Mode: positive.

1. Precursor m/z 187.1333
• (67.0551,18) = C5H7+
• (81.0706,30) = C6H9+
• (83.0498,10) = C5H7O+
• (95.0861,16) = C7H11+ (C3H8O3 lost)
• (109.0653,100) = C7H9O+ (C3H10O2 lost)
• (109.1017,40) = C8H13+ (C2H6O3 lost)
• (111.0445,23)
• (113.0603,10) = C6H9O2+ (C4H10O lost)
• (123.0808,40) = C8H11O+ (C2H8O2 lost)
• (123.1171,9) = C9H15+ (CH2O2 + H2O lost)
• (127.0757,27) = C7H11O2+ (C3H8O lost)
• (141.0913,25) = C8H13O2+ (C2H6O lost)
• (151.0759,12)
• (169.0865,30)
Result: Likely formula C10H18O3 ([M+H]+, ion C10H19O3+). Elutes at 611 s.

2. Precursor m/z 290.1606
• (101.0604,23) = C5H9O2+
• (109.0655,18) = C7H9O+
• (111.0446,18) = C6H7O2+
• (127.0758,32) = C7H11O2+
• (129.0549,30) = C6H9O3+
• (139.1122,16) = C9H15O+
• (167.1072,21) = C10H15O2+
• (169.0864,100) = C9H13O3+
• (191.1076,18) = C12H15O2+ (CH9NO4 lost)
• (209.1173,17)
• (219.1021,18) = C13H15O3+ (H9NO3 lost)
• (227.1283,18) = C12H19O4+ (CH5NO2 lost)
• (237.1125,25) = C13H17O4+ (2 H2O + NH3 lost)
• (255.1240,18) = C13H19O5+ (H2O + NH3 lost)
Result: Likely formula C13H20O6 ([M+NH4]+, ion C13H24NO6+). Elutes at 609 s.
Candidates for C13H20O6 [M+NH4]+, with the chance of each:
6,8-dioxotridecanedioic acid, O=C(O)CCCCC(=O)CC(=O)CCCCC(=O)O (0.19)
none of these (0.81)

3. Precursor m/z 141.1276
• (57.0345,11) = C3H5O+ (C6H12 lost)
• (57.0709,9) = C4H9+ (C5H8O lost)
• (67.0551,28) = C5H7+ (C4H10O lost)
• (71.0500,14) = C4H7O+ (C5H10 lost)
• (81.0707,43) = C6H9+ (C3H8O lost)
• (83.0499,10) = C5H7O+ (C4H10 lost)
• (85.0292,9)
• (95.0498,19)
• (95.0862,100) = C7H11+ (C2H6O lost)
• (97.0655,13) = C6H9O+ (C3H8 lost)
• (99.0447,13)
• (99.0811,30) = C6H11O+ (C3H6 lost)
• (123.0809,30)
• (123.1172,12) = C9H15+ (H2O lost)
Result: Likely formula C9H16O ([M+H]+, ion C9H17O+). Elutes at 609 s.

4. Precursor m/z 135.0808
• (55.9354,5)
• (59.0501,12) = C3H7O+ (C6H4 lost)
• (73.0293,6)
• (73.0656,60)
• (77.0394,6) = C6H5+ (C3H6O lost)
• (79.0550,20) = C6H7+ (C3H4O lost)
• (89.0604,13)
• (91.0549,8) = C7H7+ (C2H4O lost)
• (93.0706,9) = C7H9+ (C2H2O lost)
• (95.0498,33) = C6H7O+ (C3H4 lost)
• (105.0453,13)
• (107.0497,100) = C7H7O+ (C2H4 lost)
• (107.0861,30) = C8H11+ (CO lost)
• (135.0808,43) = C9H11O+ (precursor)
Result: Ion formula C9H11O+; adduct and structure open. Elutes at 613 s.

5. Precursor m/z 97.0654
• (53.0032,2) = C3HO+ (C3H8 lost)
• (55.0188,4) = C3H3O+ (C3H6 lost)
• (55.0552,10) = C4H7+ (C2H2O lost)
• (56.9657,2)
• (60.9874,5)
• (67.0552,4) = C5H7+ (CH2O lost)
• (69.0344,23) = C4H5O+ (C2H4 lost)
• (69.0708,11) = C5H9+ (CO lost)
• (78.9978,12)
• (79.0186,2)
• (79.0550,15) = C6H7+ (H2O lost)
• (86.0072,2)
• (95.0499,2)
• (97.0654,100) = C6H9O+ (precursor)
Result: Ion formula C6H9O+; adduct and structure open. Possibly formed in the source. Elutes at 609 s.

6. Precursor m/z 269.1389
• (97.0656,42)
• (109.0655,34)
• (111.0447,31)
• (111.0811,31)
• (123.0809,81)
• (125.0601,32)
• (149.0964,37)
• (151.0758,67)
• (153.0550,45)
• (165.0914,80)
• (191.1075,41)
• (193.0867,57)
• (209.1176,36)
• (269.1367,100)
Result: Not annotated. Elutes at 611 s.

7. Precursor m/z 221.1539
• (57.0709,71) = C4H9+
• (83.0863,25) = C6H11+
• (107.0862,23) = C8H11+
• (109.1018,48) = C8H13+
• (111.0811,73) = C7H11O+
• (121.0653,33) = C8H9O+
• (133.1015,21) = C10H13+ (C4H8O2 lost)
• (137.0965,80) = C9H13O+ (C5H8O lost)
• (153.0916,39) = C9H13O2+ (C5H8 lost)
• (161.0965,47) = C11H13O+ (C3H8O lost)
• (165.0915,54) = C10H13O2+ (C4H8 lost)
• (175.1486,48) = C13H19+ (CH2O2 lost)
• (193.1595,100) = C13H21O+ (CO lost)
• (221.1539,29) = C14H21O2+ (precursor)
Result: Ion formula C14H21O2+; adduct and structure open. Elutes at 614 s.

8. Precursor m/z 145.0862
• (57.0345,8) = C3H5O+ (C4H8O2 lost)
• (57.0709,30) = C4H9+ (C3H4O3 lost)
• (69.0344,7)
• (71.0500,10)
• (79.0551,7)
• (81.0707,74) = C6H9+ (CH2O2 + H2O lost)
• (85.0292,13) = C4H5O2+ (C3H8O lost)
• (85.0655,11)
• (89.0604,12)
• (99.0811,65) = C6H11O+ (CH2O2 lost)
• (109.0654,100) = C7H9O+ (2 H2O lost)
• (109.1019,9)
• (127.0758,69) = C7H11O2+ (H2O lost)
• (127.1120,8)
Result: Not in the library, but it fragments like adipic acid (O=C(O)CCCCC(=O)O) offset by -1.9793 = +CH2 -O. Likely C7H12O3, observed as [M+H]+. The link is tentative. Elutes at 613 s.

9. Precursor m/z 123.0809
• (67.0551,18) = C5H7+ (C3H4O lost)
• (79.0186,5) = C5H3O+ (C3H8 lost)
• (79.0550,35) = C6H7+ (C2H4O lost)
• (81.0706,24) = C6H9+ (C2H2O lost)
• (86.9935,3)
• (88.0238,2)
• (93.0705,3) = C7H9+ (CH2O lost)
• (95.0498,19) = C6H7O+ (C2H4 lost)
• (95.0862,26) = C7H11+ (CO lost)
• (105.0037,3)
• (105.0341,6)
• (105.0701,3) = C8H9+ (H2O lost)
• (108.0575,3)
• (123.0809,100) = C8H11O+ (precursor)
Result: Ion formula C8H11O+; adduct and structure open. Possibly an in-source product of scan 3. Elutes at 612 s.

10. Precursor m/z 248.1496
• (59.0501,60) = C3H7O+
• (97.0654,72) = C6H9O+
• (101.0604,55) = C5H9O2+
• (111.0809,40) = C7H11O+
• (113.0602,51) = C6H9O2+
• (123.0811,52) = C8H11O+
• (137.0598,44) = C8H9O2+
• (137.0964,34) = C9H13O+
• (153.0915,55) = C9H13O2+ (C2H9NO3 lost)
• (161.0964,44)
• (167.1074,53) = C10H15O2+ (CH7NO3 lost)
• (177.0915,33) = C11H13O2+ (H9NO3 lost)
• (195.1021,100) = C11H15O3+ (2 H2O + NH3 lost)
• (213.1129,36) = C11H17O4+ (H2O + NH3 lost)
Result: Likely formula C11H18O5 ([M+NH4]+, ion C11H22NO5+). Elutes at 613 s.

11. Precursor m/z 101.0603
• (53.0396,2)
• (55.0188,2)
• (55.0552,97) = C4H7+ (CH2O2 lost)
• (56.0586,1)
• (57.0345,1)
• (57.0710,1)
• (59.0501,35) = C3H7O+ (C2H2O lost)
• (59.0614,11)
• (60.0454,3)
• (73.0294,1)
• (73.0656,2)
• (83.0499,100) = C5H7O+ (H2O lost)
• (83.0862,2)
• (101.0603,48) = C5H9O2+ (precursor)
Result: Ion formula C5H9O2+; adduct and structure open. Class: Lactones. Elutes at 610 s.

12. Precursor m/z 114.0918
• (55.0552,13) = C4H7+ (C2H5NO lost)
• (57.0345,10) = C3H5O+ (C3H7N lost)
• (59.0502,6) = C3H7O+ (C3H5N lost)
• (68.0585,5)
• (69.0708,97) = C5H9+ (CH3NO lost)
• (72.9380,11)
• (73.0477,57)
• (73.0656,17) = C4H9O+ (C2H3N lost)
• (79.0551,8) = C6H7+ (H2O + NH3 lost)
• (86.0608,6) = C4H8NO+ (C2H4 lost)
• (91.0581,64)
• (96.0533,5)
• (97.0655,39) = C6H9O+ (NH3 lost)
• (114.0919,100) = C6H12NO+ (precursor)
Result: Ion formula C6H12NO+; adduct and structure open. Elutes at 608 s.

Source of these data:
Source given for the study: C57BL/6
Instrument: Q-Exactive
Study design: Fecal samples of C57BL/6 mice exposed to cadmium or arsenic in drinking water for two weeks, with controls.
Run details: method: nanoLC Q-Exactive positive DDA
Data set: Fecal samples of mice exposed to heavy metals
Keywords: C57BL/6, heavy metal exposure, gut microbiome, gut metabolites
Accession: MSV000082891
